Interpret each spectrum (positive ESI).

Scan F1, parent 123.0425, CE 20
(53.038,1000) <C4H5+ (loss of C3H2O2)>
(51.022,340) <C4H3+ (loss of C3H4O2)>
(95.048,192) <C6H7O+ (loss of CO)>
(67.054,140) <C5H7+ (loss of C2O2)>
(41.038,119) <C3H5+ (loss of C4H2O2)>
(77.037,88) <C6H5+ (loss of CH2O2)>
(65.037,87) <C5H5+ (loss of C2H2O2)>
(105.043,87)
(55.017,73) <C3H3O+ (loss of C4H4O)>
(50.015,58)
Result: The ion is C7H7O2+. Confidence 0.95. RT 187 s.

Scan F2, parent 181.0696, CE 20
(42.033,1000) <C2H4N+>
(124.048,701) <C5H6N3O+ (loss of C2H3NO)>
(181.070,636) <precursor>
(55.029,469) <C2H3N2+>
(69.044,437) <C3H5N2+>
(56.049,203) <C3H6N+>
(138.065,174) <C6H8N3O+ (loss of HNCO)>
(54.033,103) <C3H4N+>
(96.054,103) <C4H6N3+ (loss of C3H3NO2)>
(54.021,96)
(52.017,82)
(142.059,76)
(53.038,73)
(65.038,73)
Result: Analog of 7-methylxanthine (Cn1cnc2[nH]c(=O)[nH]c(=O)c21); mass difference +14.0157, +CH2. Likely C7H8N4O2, observed as [M+H]+. Treat the relationship as a lead only. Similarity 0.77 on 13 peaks. RT 122 s.

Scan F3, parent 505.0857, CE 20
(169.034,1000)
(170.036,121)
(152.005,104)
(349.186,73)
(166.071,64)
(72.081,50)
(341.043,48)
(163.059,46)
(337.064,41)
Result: Not annotated. RT 137 s.

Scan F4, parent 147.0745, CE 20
(43.017,1000) <C2H3O+>
(86.060,849) <C4H8NO+ (loss of CH3NO2)>
(44.013,833) <CH2NO+>
(41.038,758) <C3H5+>
(44.996,636) <CHO2+>
(68.997,545) <C3HO2+ (loss of C2H10N2O)>
(78.914,136)
(131.989,136)
Result: Best ion formula, uncertain: C5H11N2O3+. Confidence 0.68. RT 152 s.

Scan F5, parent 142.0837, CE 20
(70.064,1000) <C4H8N+ (loss of C3H4O2)>
(42.034,139) <C2H4N+>
(68.049,119) <C4H6N+ (loss of C3H6O2)>
(54.033,101) <C3H4N+ (loss of C4H8O2)>
(45.033,98) <C2H5O+ (loss of C5H7NO)>
(55.054,86) <C4H7+ (loss of C3H5NO2)>
(96.080,67) <C6H10N+ (loss of CH2O2)>
(56.048,57) <C3H6N+ (loss of C4H6O2)>
Result: The ion is C7H12NO2+. Confidence 0.99. RT 129 s.
Structure candidates for C7H12NO2 [M]+, most likely first: 1-ethylidenepyrrolidin-1-ium-2-carboxylic acid, CC=[N+]1CCCC1C(=O)O, p=0.19; CC(C(=O)O)[N+]1=CCCC1 (in silico), p=0.15; other, p=0.66

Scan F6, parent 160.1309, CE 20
(58.064,1000) <C3H8N+>
(60.080,660) <C3H10N+>
(59.072,481)
(44.049,284) <C2H6N+>
(45.056,119)
(59.048,79) <C3H7O+>
(46.064,73) <C2H8N+>
(55.053,55) <C4H7+>
(61.083,51)
(160.133,43) <precursor>
Result: The ion is C8H18NO2+. Class: Carboxylic acids and derivatives. Confidence 1.00. RT 133 s.

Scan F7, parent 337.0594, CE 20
(169.034,1000)
(141.039,173)
(152.007,105)
(43.029,97)
(126.028,96) <C4H4N3O2+>
(170.037,60)
(55.029,40) <C2H3N2+>
Result: The ion is C10H9N8O6+. Confidence 0.96. RT 134 s.

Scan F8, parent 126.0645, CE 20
(126.064,1000) <precursor>
(56.049,524) <C3H6N+ (loss of C2H2N2O)>
(52.018,511) <C3H2N+ (loss of C2H6N2O)>
(41.038,489) <C3H5+ (loss of C2H3N3O)>
(109.039,336) <C5H5N2O+ (loss of NH3)>
(42.034,332) <C2H4N+ (loss of C3H4N2O)>
(69.044,323) <C3H5N2+ (loss of C2H3NO)>
(54.031,297)
(54.045,253)
(55.017,240) <C3H3O+ (loss of C2H5N3)>
(40.017,236) <C2H2N+ (loss of C3H6N2O)>
(44.012,236) <CH2NO+ (loss of C4H6N2)>
(108.053,236) <C5H6N3+ (loss of H2O)>
(43.028,210)
Result: Best ion formula, uncertain: C5H8N3O+. Confidence 0.74. RT 129 s.

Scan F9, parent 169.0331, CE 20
(43.029,1000)
(141.039,740) <C4H5N4O2+ (loss of CO)>
(169.034,535) <precursor>
(70.039,470)
(152.007,391)
(55.028,196) <C2H3N2+>
(126.028,163) <C4H4N3O2+ (loss of HNCO)>
(95.059,132)
(124.010,100)
(99.017,81) <C3H3N2O2+ (loss of C2H2N2O)>
(78.037,67)
(85.074,62)
(151.023,49) <C5H3N4O2+ (loss of H2O)>
(44.014,45) <CH2NO+>
Result: The ion is C5H5N4O3+. Confidence 1.00. RT 134 s.

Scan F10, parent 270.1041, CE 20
(70.065,1000) <C4H8N+>
(70.040,476)
(42.034,364) <C2H4N+>
(44.019,364)
(122.069,321)
(43.016,315)
(123.070,310)
(44.053,283)
(43.036,278)
(122.058,273)
(81.035,267) <C5H5O+>
(109.033,246)
(270.105,246) <precursor>
(70.086,235)
Result: The ion is C9H17N3NaO5+. This ion alone may not settle the call. Confidence 0.95. RT 161 s.

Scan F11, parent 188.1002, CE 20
(84.079,1000) <C5H10N+>
(43.029,924)
(57.069,899) <C4H9+>
(67.054,753) <C5H7+>
(56.048,734) <C3H6N+>
(60.055,638)
(43.018,590) <C2H3O+>
(41.038,541) <C3H5+>
(55.053,535) <C4H7+>
(57.033,457) <C3H5O+>
(70.064,233) <C4H8N+>
(84.056,222) <C3H6N3+>
(188.104,179) <precursor>
(44.049,154) <C2H6N+>
Result: Ion C7H14N3O3+, likely [M+H]+ of C7H13N3O3; structure open. Confidence 0.92. RT 128 s.
Structure candidates for C7H13N3O3 [M+H]+, most likely first: 6-(diaminomethylideneamino)-2-oxohexanoic acid, NC(N)=NCCCCC(=O)C(=O)O, p=0.22; 5-guanidino-3-methyl-2-oxopentanoic acid, CC(CCNC(=N)N)C(=O)C(=O)O, p=0.14; other, p=0.64

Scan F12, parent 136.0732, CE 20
(65.038,1000) <C5H5+ (loss of C3H5NO)>
(51.024,405) <C4H3+ (loss of C4H7NO)>
(42.034,248) <C2H4N+ (loss of C6H6O)>
(53.039,231) <C4H5+ (loss of C4H5NO)>
(119.046,207)
(81.007,198)
(91.051,198)
(41.002,157) <C2HO+ (loss of C6H9N)>
(95.042,141)
(56.049,136) <C3H6N+ (loss of C5H4O)>
(136.071,112)
Result: The ion is C8H10NO+. May be an in-source fragment. Confidence 1.00. RT 180 s.

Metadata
Species: Homo sapiens
Acquired on: Bruker TIMS tof MS
Extract: FASP filtrate
Material: urine
Run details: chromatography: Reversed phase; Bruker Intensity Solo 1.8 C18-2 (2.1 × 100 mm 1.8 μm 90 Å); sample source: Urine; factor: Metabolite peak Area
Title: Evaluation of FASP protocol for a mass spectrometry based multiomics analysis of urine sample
